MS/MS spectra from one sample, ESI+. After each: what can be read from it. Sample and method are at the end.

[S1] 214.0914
57.0337 15 C3H5O+
69.0336 17 C4H5O+
73.0284 45 C3H5O2+
85.0283 46 C4H5O2+
97.0283 31 C5H5O2+
115.0389 83 C5H7O3+ (CH9NO4 lost)
125.0233 18 C6H5O3+ (H11NO4 lost)
133.0493 100 C5H9O4+ (CH7NO3 lost)
179.0548 12 C6H11O6+ (H2O + NH3 lost)
197.0917 13
-> C6H16NO7+; most likely C6H12O7 as [M+NH4]+. No structure assigned. tR 1.5 min.
Structure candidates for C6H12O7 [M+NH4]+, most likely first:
  Gluconic acid, O=C(O)C(O)C(O)C(O)C(O)CO 0.49
  1-(dioxiran-3-yl)pentane-1,2,3,4,5-pentol, OCC(O)C(O)C(O)C(O)C1OO1 0.07
  2,3,4,4,5-pentahydroxyhexanoic acid, CC(O)C(O)(O)C(O)C(O)C(=O)O 0.06
  2,3,4,4,6-pentahydroxyhexanoic acid, O=C(O)C(O)C(O)C(O)(O)CCO 0.06
  not listed 0.32

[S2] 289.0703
111.0438 25 C6H7O2+
119.0852 45
123.0438 75 C7H7O2+
135.0437 100 C8H7O2+
139.0388 82 C7H7O3+
151.0385 17 C8H7O3+
160.0964 36
163.0385 86 C9H7O3+
225.0542 18 C14H9O3+ (CH2O2 + H2O lost)
271.0600 19 C15H11O5+ (H2O lost)
-> C15H13O6+; most likely C15H12O6 as [M+H]+. No structure assigned. tR 1.6 min.
Structure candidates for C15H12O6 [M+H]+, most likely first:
  O=C1c2cc(O)c(O)cc2OCC1c1ccc(O)c(O)c1 (in silico) 0.06
  O=C1c2ccc(O)cc2OCC1c1cc(O)c(O)c(O)c1 0.05
  O=C1c2cc(O)cc(O)c2OCC1c1ccc(O)c(O)c1 0.03
  not listed 0.86

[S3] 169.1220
81.0698 32 C6H9+ (C4H8O2 lost)
89.0595 100
93.0697 56 C7H9+ (C3H8O2 lost)
107.0854 100 C8H11+ (C2H6O2 lost)
109.1008 39 C8H13+ (C2H4O2 lost)
123.1164 47 C9H15+ (CH2O2 lost)
128.9505 71
133.1010 43 C10H13+ (2 H2O lost)
151.0964 43
151.1111 28 C10H15O+ (H2O lost)
-> C10H17O2+; most likely C10H16O2 as [M+H]+. No structure assigned. tR 1.6 min.

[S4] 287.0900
69.0699 100 C5H9+
111.1168 63
113.9636 19
125.0599 22 C7H9O2+
135.0441 61 C8H7O2+
137.0343 26
137.0597 19 C8H9O2+
138.0184 59
149.0599 20 C9H9O2+
163.0387 91 C9H7O3+
-> C16H15O5+; most likely C16H14O5 as [M+H]+. No structure assigned. tR 2.0 min.

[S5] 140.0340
68.9969 2
94.0285 9 C5H4NO+ (CH2O2 lost)
112.0391 60 C5H6NO2+ (CO lost)
113.0424 2
122.0234 45 C6H4NO2+ (H2O lost)
123.0267 3
140.0340 100 precursor
-> Ion formula C6H6NO3+; adduct and structure open. tR 1.7 min.

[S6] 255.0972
123.0550 100 C6H7N2O+
153.0652 28 C7H9N2O2+
173.9842 13
181.0643 6
195.0647 93 C10H11O4+ (CH4N2O lost)
196.0682 18
197.0553 14 C8H9N2O4+ (C3H6O lost)
214.2159 6
227.0688 8
237.0540 12
-> Ion formula C11H15N2O5+; adduct and structure open. tR 1.6 min.

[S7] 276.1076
115.0387 11 C5H7O3+
129.0180 9 C5H5O4+
157.0492 37 C7H9O4+
230.1021 32 C10H16NO5+ (CH2O2 lost)
232.1172 24 C10H18NO5+ (CO2 lost)
240.0861 8 C11H14NO5+ (2 H2O lost)
248.1118 13 C10H18NO6+ (CO lost)
258.0967 100 C11H16NO6+ (H2O lost)
259.0984 8
276.1074 43 precursor
-> Ion formula C11H18NO7+; adduct and structure open. Class: Carboxylic acids and derivatives. tR 1.8 min.

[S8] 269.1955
59.0493 100 C3H7O+
73.0647 82 C4H9O+
89.0596 60 C4H9O2+
117.0909 28 C6H13O2+
135.1013 72 C6H15O3+
136.1049 4
137.0592 8
167.0698 3
177.0910 4
195.1014 11
-> Ion formula C12H29O6+; adduct and structure open. tR 2.0 min.

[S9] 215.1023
149.0707 4 C8H9N2O+ (CH6O3 lost)
151.0864 3 C8H11N2O+ (CH2O2 + H2O lost)
161.0706 5 C9H9N2O+ (3 H2O lost)
167.0813 12 C8H11N2O2+ (CH4O2 lost)
169.1331 2
179.0815 6 C9H11N2O2+ (2 H2O lost)
197.0918 36 C9H13N2O3+ (H2O lost)
198.0955 2
215.1024 100 precursor
-> C9H15N2O4+; most likely C9H14N2O4 as [M+H]+. No structure assigned. tR 1.2 min.
Structure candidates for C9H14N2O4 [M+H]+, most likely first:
  1-(5-methylpyrazin-2-yl)butane-1,2,3,4-tetrol, Cc1cnc(C(O)C(O)C(O)CO)cn1 0.05
  1-(6-methylpyrazin-2-yl)butane-1,2,3,4-tetrol, Cc1cncc(C(O)C(O)C(O)CO)n1 0.05
  CC(=O)c1ncc(C(O)C(O)CCO)[nH]1 0.03
  not listed 0.87

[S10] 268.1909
89.0595 5
98.9839 22
100.0391 6
113.9635 16
115.9592 8
133.0138 4
177.0904 48
195.1017 100 C11H15O3+ (C4H11N lost)
226.0519 4
226.8103 4
-> Ion formula C15H26NO3+; adduct and structure open. tR 0.6 min.

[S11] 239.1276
59.0494 23 C3H7O+
89.0595 13 C4H9O2+
104.1069 47
105.0334 100 C7H5O+
149.0599 5 C9H9O2+ (C4H10O2 lost)
163.0751 55 C10H11O2+ (C3H8O2 lost)
181.0491 22 C9H9O4+ (C4H10 lost)
192.0875 7
193.0167 4
221.0840 7
-> C13H19O4+; most likely C13H18O4 as [M+H]+. No structure assigned. tR 1.9 min.
Structure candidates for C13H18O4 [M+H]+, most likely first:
  2-[2-(2-methoxyethoxy)ethoxy]-1-phenylethanone, COCCOCCOCC(=O)c1ccccc1 0.14
  1-(2-hydroxypropoxy)propan-2-yl benzoate, CC(O)COCC(C)OC(=O)c1ccccc1 0.09
  not listed 0.77

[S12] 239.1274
59.0491 23 C3H7O+
91.0542 8 C7H7+
105.0334 100 C7H5O+
113.9634 18
137.9643 6
149.0598 7 C9H9O2+ (C4H10O2 lost)
162.9691 6
163.0752 81 C10H11O2+ (C3H8O2 lost)
193.9299 9
198.0213 22
-> C13H19O4+; most likely C13H18O4 as [M+H]+. No structure assigned. tR 0.7 min.
Structure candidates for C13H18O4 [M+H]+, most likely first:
  2-[2-(2-methoxyethoxy)ethoxy]-1-phenylethanone, COCCOCCOCC(=O)c1ccccc1 0.14
  1-(2-hydroxypropoxy)propan-2-yl benzoate, CC(O)COCC(C)OC(=O)c1ccccc1 0.09
  not listed 0.77

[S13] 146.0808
82.0649 13 C5H8N+ (CH2O2 + H2O lost)
100.0754 95 C5H10NO+ (CH2O2 lost)
101.0787 5
128.0704 4
146.0808 100 precursor
-> C6H12NO3+; most likely C6H11NO3 as [M+H]+. No structure assigned. Class: Carboxylic acids and derivatives. tR 1.7 min.
Structure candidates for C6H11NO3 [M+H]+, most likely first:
  CN1CC(O)CC1C(=O)O 0.20
  O=C(O)C1CCC(O)CN1 0.09
  not listed 0.71

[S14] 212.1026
81.0334 11 C5H5O+
84.9597 5
105.0332 5 C7H5O+
123.0441 6 C7H7O2+ (C2H7N3O lost)
149.0597 10
152.0817 100 C7H10N3O+ (C2H4O2 lost)
153.0545 7 C8H9O3+ (CH5N3 lost)
194.0928 8 C9H12N3O2+ (H2O lost)
195.0781 6
212.1030 50 precursor
-> C9H14N3O3+; most likely C9H13N3O3 as [M+H]+. No structure assigned. tR 1.6 min.
Structure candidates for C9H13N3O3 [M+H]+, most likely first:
  3-[(4-methoxy-6-methylpyrimidin-2-yl)amino]propanoic acid, COc1cc(C)nc(NCCC(=O)O)n1 0.17
  3-[(6-methoxy-5-methylpyrimidin-4-yl)amino]propanoic acid, COc1ncnc(NCCC(=O)O)c1C 0.04
  not listed 0.79

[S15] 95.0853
67.0542 68 C5H7+ (C2H4 lost)
68.0494 35
77.0384 9
79.0210 13
95.0853 100 precursor
-> Ion formula C7H11+; adduct and structure open. tR 1.9 min.

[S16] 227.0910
103.0541 4
121.0645 9 C8H9O+
131.0491 8 C9H7O+ (C2H8O4 lost)
137.0595 7 C8H9O2+ (C3H6O3 lost)
149.0595 17 C9H9O2+ (C2H6O3 lost)
159.0437 8 C10H7O2+ (CH8O3 lost)
167.0699 100 C9H11O3+ (C2H4O2 lost)
168.0734 7
177.0543 36 C10H9O3+ (CH6O2 lost)
209.0802 5 C11H13O4+ (H2O lost)
-> C11H15O5+; most likely C11H14O5 as [M+H]+. No structure assigned. tR 1.8 min.

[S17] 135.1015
59.0494 92 C3H7O+ (C3H8O2 lost)
73.0647 100 C4H9O+ (C2H6O2 lost)
74.0678 4
89.0596 24 C4H9O2+ (C2H6O lost)
118.0318 6
-> Ion formula C6H15O3+; adduct and structure open. tR 2.0 min.

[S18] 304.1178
69.0699 12 C5H9+
75.0259 4
111.1167 14
125.0597 17 C7H9O2+
135.0439 23 C8H7O2+
163.0387 100 C9H7O3+
164.0425 5
286.2194 22
-> C16H18NO5+; most likely C16H14O5 as [M+NH4]+. No structure assigned. tR 2.0 min.

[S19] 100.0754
55.0545 16 C4H7+ (CH3NO lost)
56.9650 16
59.0493 7 C3H7O+ (C2H3N lost)
70.0125 8
72.0807 5 C4H10N+ (CO lost)
81.0698 7
82.0649 72 C5H8N+ (H2O lost)
83.0490 10 C5H7O+ (NH3 lost)
83.0853 15
100.0755 100 precursor
-> C5H10NO+; most likely C5H9NO as [M+H]+. No structure assigned. tR 1.7 min.

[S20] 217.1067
69.0698 26 C5H9+
83.0490 19 C5H7O+
101.0596 12 C5H9O2+
111.0438 50 C6H7O2+
111.1168 14 C8H15+
155.0699 100 C8H11O3+ (C2H6O2 lost)
172.0966 14
173.0805 82 C8H13O4+ (C2H4O lost)
190.1070 37
217.1063 63 precursor
-> Ion formula C10H17O5+; adduct and structure open. tR 1.5 min.

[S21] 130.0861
68.9971 4
69.0699 2
75.0260 3
84.0443 20 C4H6NO+ (C2H6O lost)
84.0806 100 C5H10N+ (CH2O2 lost)
85.0839 5
130.0861 62 precursor
-> Ion formula C6H12NO2+; adduct and structure open. Class: Carboxylic acids and derivatives. tR 1.8 min.

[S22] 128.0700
55.0544 2
69.0335 1
69.0697 1
71.0491 1
82.0650 57 C5H8N+ (CH2O2 lost)
83.0602 2
83.0682 2
83.0854 2
100.0756 17 C5H10NO+ (CO lost)
128.0704 100 precursor
-> Ion formula C6H10NO2+; adduct and structure open. tR 1.4 min.

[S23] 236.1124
172.0964 10 C8H14NO3+ (CH2O2 + H2O lost)
173.0484 19
174.0758 43 C7H12NO4+ (C2H6O2 lost)
176.0914 9 C7H14NO4+ (C2H4O2 lost)
190.1071 100 C8H16NO4+ (CH2O2 lost)
191.0591 10
200.0915 14 C9H14NO4+ (2 H2O lost)
218.1017 41 C9H16NO5+ (H2O lost)
219.0536 14
236.1122 83 precursor
-> C9H18NO6+; most likely C9H17NO6 as [M+H]+. No structure assigned. tR 1.2 min.
Structure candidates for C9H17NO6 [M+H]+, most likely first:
  O=C(O)C1CC(O)CN1CC(O)C(O)CO 0.10
  O=C(O)CCCC(NCC(O)CO)C(=O)O 0.05
  not listed 0.85

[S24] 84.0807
55.0542 33 C4H7+ (CH3N lost)
56.0495 35 C3H6N+ (C2H4 lost)
67.0167 11
67.0543 11 C5H7+ (NH3 lost)
84.0806 100 precursor
-> Ion formula C5H10N+; adduct and structure open. tR 0.8 min.

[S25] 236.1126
57.0701 8 C4H9+
89.0595 20 C4H9O2+
172.0969 10 C8H14NO3+ (CH2O2 + H2O lost)
174.0758 40 C7H12NO4+ (C2H6O2 lost)
189.0210 16
190.1072 100 C8H16NO4+ (CH2O2 lost)
191.1113 8
218.0666 10
218.1017 32 C9H16NO5+ (H2O lost)
236.1126 75 precursor
-> C9H18NO6+; most likely C9H17NO6 as [M+H]+. No structure assigned. tR 1.5 min.
Structure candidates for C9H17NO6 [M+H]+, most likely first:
  O=C(O)C1CC(O)CN1CC(O)C(O)CO 0.10
  O=C(O)CCCC(NCC(O)CO)C(=O)O 0.05
  not listed 0.85

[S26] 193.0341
59.0491 8
68.9969 20 C3HO2+
107.9596 3
111.0074 70 C5H3O3+ (CH6O4 lost)
124.8556 4
129.0178 100 C5H5O4+ (CH2O2 + H2O lost)
129.9946 4
139.0022 94
140.0055 3
157.0128 10 C6H5O5+ (2 H2O lost)
-> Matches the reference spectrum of Citric acid. Formula C6H8O7, ion [M+H]+, structure OC(=O)CC(O)(CC(=O)O)C(=O)O. tR 1.7 min.

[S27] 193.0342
59.0492 14
68.9971 19 C3HO2+
111.0075 71 C5H3O3+ (CH6O4 lost)
115.9574 3
129.0180 96 C5H5O4+ (CH2O2 + H2O lost)
133.9292 32
135.1163 4
139.0023 100
157.0129 11 C6H5O5+ (2 H2O lost)
175.1485 3
-> Putatively Citric acid (C6H8O7, [M+H]+): O=C(O)CC(O)(CC(=O)O)C(=O)O. (Organic acids and derivatives > Carboxylic acids and derivatives). tR 2.0 min.

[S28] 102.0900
56.9650 6
60.0445 7 C2H6NO+ (C3H6 lost)
74.0599 3 C3H8NO+ (C2H4 lost)
74.0962 4 C4H12N+ (CO lost)
82.0650 8
83.0683 4
84.0806 72 C5H10N+ (H2O lost)
85.0282 5
85.0839 3
102.0911 100 precursor
-> Ion formula C5H12NO+; adduct and structure open. tR 1.5 min.

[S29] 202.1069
74.0598 14 C3H8NO+
82.0650 30 C5H8N+
99.9688 13
107.0487 12 C7H7O+ (C2H9NO3 lost)
128.0705 35 C6H10NO2+ (C3H6O2 lost)
130.0497 17 C5H8NO3+ (C4H8O lost)
157.0491 13 C7H9O4+ (C2H7N lost)
174.1122 69 C8H16NO3+ (CO lost)
186.0912 14
202.1073 100 precursor
-> Ion formula C9H16NO4+; adduct and structure open. tR 1.7 min.

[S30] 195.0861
71.0491 7 C4H7O+
71.9520 8
81.0334 100 C5H5O+
84.9595 22
109.0282 27 C6H5O2+ (CH10O4 lost)
113.9402 8
113.9636 17
163.0751 21
177.0904 8
177.1634 8
-> C7H15O6+; most likely C7H14O6 as [M+H]+. No structure assigned. tR 1.2 min.
Structure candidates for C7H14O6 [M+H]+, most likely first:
  Quebrachitol, COC1C(O)C(O)C(O)C(O)C1O 0.29
  not listed 0.71

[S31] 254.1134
109.0760 24 C6H9N2+
123.0551 17 C6H7N2O+
151.0394 2
153.0656 100 C7H9N2O2+
195.0650 80 C10H11O4+ (CH5N3 lost)
196.0681 3
197.0561 8 C8H9N2O4+ (C3H7N lost)
208.1084 3
227.0707 4
254.1125 9 precursor
-> Ion formula C11H16N3O4+; adduct and structure open. tR 1.6 min.

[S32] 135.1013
56.9651 37
70.0652 5
73.0648 100 C4H9O+ (C2H6O2 lost)
74.0599 12
85.0283 5
89.0597 22 C4H9O2+ (C2H6O lost)
98.0600 40
99.0633 5
103.0395 9
116.0703 8
-> C6H15O3+; most likely C6H14O3 as [M+H]+. No structure assigned. Class: Organooxygen compounds. tR 1.1 min.
Structure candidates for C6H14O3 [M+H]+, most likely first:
  2-(2-Ethoxyethoxy)ethanol, CCOCCOCCO 0.42
  not listed 0.58

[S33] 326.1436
60.0445 3
69.0334 3
84.9595 6
85.0283 9 C4H5O2+
98.9839 10
146.0810 21 C6H12NO3+
164.0916 100 C6H14NO4+
214.9171 21
232.9281 4
326.1453 6 precursor
-> C12H24NO9+; most likely C12H23NO9 as [M+H]+. No structure assigned. Class: Organooxygen compounds. tR 1.0 min.

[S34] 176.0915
96.9608 4
98.0600 4 C5H8NO+ (C2H6O3 lost)
112.0755 6 C6H10NO+ (CH2O2 + H2O lost)
116.0704 3 C5H10NO2+ (C2H4O2 lost)
128.9505 3
130.0862 35 C6H12NO2+ (CH2O2 lost)
140.0705 3 C7H10NO2+ (2 H2O lost)
149.0232 11
158.0809 7 C7H12NO3+ (H2O lost)
176.0916 100 precursor
-> C7H14NO4+; most likely C7H13NO4 as [M+H]+. No structure assigned. Class: Carboxylic acids and derivatives. tR 1.2 min.

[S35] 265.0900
69.0335 58 C4H5O+
73.0283 100 C3H5O2+
85.0282 85 C4H5O2+
97.0283 79 C5H5O2+
115.0389 94 C5H7O3+
144.0289 38
148.0391 37
177.0908 37
202.0162 41
212.0551 39
-> Ion formula C10H17O8+; adduct and structure open. tR 1.5 min.

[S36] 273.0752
93.0334 7 C6H5O+
107.0489 14 C7H7O+
111.0438 29 C6H7O2+
123.0438 30 C7H7O2+
123.0549 7
135.0437 100 C8H7O2+
139.0387 57 C7H7O3+
163.0385 12 C9H7O3+
199.0747 5 C13H11O2+ (C2H2O3 lost)
245.0798 9 C14H13O4+ (CO lost)
-> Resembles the [M+H]+ spectrum of Dihydrodaidzein (O=C1c2ccc(O)cc2OCC1c1ccc(O)cc1, m/z 257.0808); the precursor differs by +O. (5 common, 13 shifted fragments) That gives C15H12O5 ([M+H]+). Suggests an extra oxygen (hydroxylated or oxidized form). The link is tentative. tR 1.6 min.

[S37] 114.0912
69.0699 10 C5H9+ (CH3NO lost)
72.9370 3
73.0647 3 C4H9O+ (C2H3N lost)
74.0599 12 C3H8NO+ (C3H4 lost)
79.0541 7 C6H7+ (H2O + NH3 lost)
83.0126 4
96.0443 4
96.0806 7 C6H10N+ (H2O lost)
97.0648 4 C6H9O+ (NH3 lost)
114.0912 100 precursor
-> Ion formula C6H12NO+; adduct and structure open. tR 1.7 min.

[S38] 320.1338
61.0285 3
69.0333 5 C4H5O+
81.0332 3
85.0283 29 C4H5O2+
97.0281 10 C5H5O2+
109.0283 100 C6H5O2+
127.0388 6 C6H7O3+
137.0234 10 C7H5O3+
141.0544 94 C7H9O3+
203.0704 6 C12H11O3+
-> Ion formula C13H22NO8+; adduct and structure open. Class: Organooxygen compounds. tR 2.0 min.

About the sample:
Listed for the study as a whole: Bacteria, Fungi
Instrument: Q Exactive Plus
Study design: Thirty wood species were naturally inoculated, wetted and held at high humidity to study how wood extractive chemistry relates to microbial growth. Wood shavings and surface swab extracts were profiled by reverse phase LC-MS/MS.
Sample: extract: 50% methanol soak; material: wood shavings extract; method: reverse phase LC-MS/MS, Q Exactive Plus
Data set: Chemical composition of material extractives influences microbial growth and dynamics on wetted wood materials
Keywords: metabolomics, built environment, wood
Repository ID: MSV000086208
